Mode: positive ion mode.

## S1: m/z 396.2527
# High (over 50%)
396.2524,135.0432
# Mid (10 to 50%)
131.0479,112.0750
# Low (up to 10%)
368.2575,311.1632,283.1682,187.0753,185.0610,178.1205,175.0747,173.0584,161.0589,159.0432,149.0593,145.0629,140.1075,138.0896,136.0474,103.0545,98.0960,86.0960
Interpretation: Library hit: Piperchabamide c; C25H33NO3; [M+H]+; O1COc2cc(C=CCCCCCCC=CC=CC(=O)N3CCCCC3)ccc21. Branching and double-bond position are not determined by this spectrum. Compound class: Benzodioxoles. tR 498 s.
Peak formulas, by exact mass: 86.0960 C5H12N+; 98.0960 C6H12N+; 103.0545 C8H7+; 112.0750 C6H10NO+; 131.0479 C9H7O+; 149.0593 C9H9O2+; 159.0432 C10H7O2+; 161.0589 C10H9O2+; 173.0584 C11H9O2+; 175.0747 C11H11O2+; 187.0753 C12H11O2+; 283.1682 C19H23O2+; 311.1632 C20H23O3+ (loss of C5H11N); 368.2575 C24H34NO2+ (loss of CO); 396.2524 C25H34NO3+ (precursor)

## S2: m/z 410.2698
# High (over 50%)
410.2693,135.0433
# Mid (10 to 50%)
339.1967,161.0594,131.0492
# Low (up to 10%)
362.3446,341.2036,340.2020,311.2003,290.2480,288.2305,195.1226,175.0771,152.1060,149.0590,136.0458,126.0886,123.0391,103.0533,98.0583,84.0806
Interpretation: The ion is C26H36NO3+. Class: Benzodioxoles. tR 513 s.
Peak formulas, by exact mass: 131.0492 C9H7O+; 161.0594 C10H9O2+; 288.2305 C19H30NO+; 290.2480 C19H32NO+; 311.2003 C21H27O2+ (loss of C5H9NO); 410.2693 C26H36NO3+ (precursor)

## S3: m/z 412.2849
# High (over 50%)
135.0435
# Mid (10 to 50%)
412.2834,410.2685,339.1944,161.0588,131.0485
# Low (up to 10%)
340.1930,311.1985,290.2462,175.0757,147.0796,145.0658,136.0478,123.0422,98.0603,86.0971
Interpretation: Formula C26H37NO3, ion [M+H]+. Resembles Brachystamide b (c1cc(C=CCCCCCCCCC=CC=CC(=O)NCC(C)C)cc2c1OCO2) but not peak for peak; possibly an isomer. Branching and double-bond position are not determined by this spectrum. Class: Benzodioxoles. tR 514 s.
Peak formulas, by exact mass: 131.0485 C9H7O+; 147.0796 C10H11O+; 161.0588 C10H9O2+; 290.2462 C19H32NO+; 311.1985 C21H27O2+; 339.1944 C22H27O3+ (loss of C4H11N); 412.2834 C26H38NO3+ (precursor)

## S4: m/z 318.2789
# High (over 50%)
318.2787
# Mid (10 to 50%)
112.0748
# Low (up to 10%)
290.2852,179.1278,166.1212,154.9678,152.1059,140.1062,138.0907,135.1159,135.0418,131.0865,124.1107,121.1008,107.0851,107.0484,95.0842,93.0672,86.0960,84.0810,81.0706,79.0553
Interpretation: The ion is C21H36NO+. tR 530 s.
Peak formulas, by exact mass: 84.0810 C5H10N+; 86.0960 C5H12N+; 95.0842 C7H11+; 107.0484 C7H7O+; 107.0851 C8H11+; 112.0748 C6H10NO+; 121.1008 C9H13+; 124.1107 C8H14N+; 135.1159 C10H15+; 138.0907 C8H12NO+; 140.1062 C8H14NO+; 152.1059 C9H14NO+; 166.1212 C10H16NO+; 318.2787 C21H36NO+ (precursor)

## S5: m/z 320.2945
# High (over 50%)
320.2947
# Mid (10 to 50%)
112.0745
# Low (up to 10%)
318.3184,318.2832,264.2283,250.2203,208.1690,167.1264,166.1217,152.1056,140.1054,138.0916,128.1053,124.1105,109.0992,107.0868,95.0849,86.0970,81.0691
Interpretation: The ion is C21H38NO+. tR 543 s.
Peak formulas, by exact mass: 81.0691 C6H9+; 86.0970 C5H12N+; 95.0849 C7H11+; 112.0745 C6H10NO+; 138.0916 C8H12NO+; 140.1054 C8H14NO+; 152.1056 C9H14NO+; 166.1217 C10H16NO+; 208.1690 C13H22NO+; 320.2947 C21H38NO+ (precursor)

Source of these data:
Source given for the study: food metagenome
Acquired on: maXis
Study design: Untargeted metabolomics of diverse complex food samples, including condiments, sauces, spices and sweeteners, extracted with ethanol. The study is a survey of food chemistry with no designed group comparison.
Preparation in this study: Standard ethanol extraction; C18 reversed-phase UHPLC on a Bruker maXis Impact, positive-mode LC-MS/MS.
Run details: method: C18 RP-UHPLC, positive mode, maXis Impact; extract: ethanol
Dataset: GFOP - Food - Plate10 complex condiments
Keywords: Global FoodOmics, GFOP, food, complex, condiment, metabolome
Accession: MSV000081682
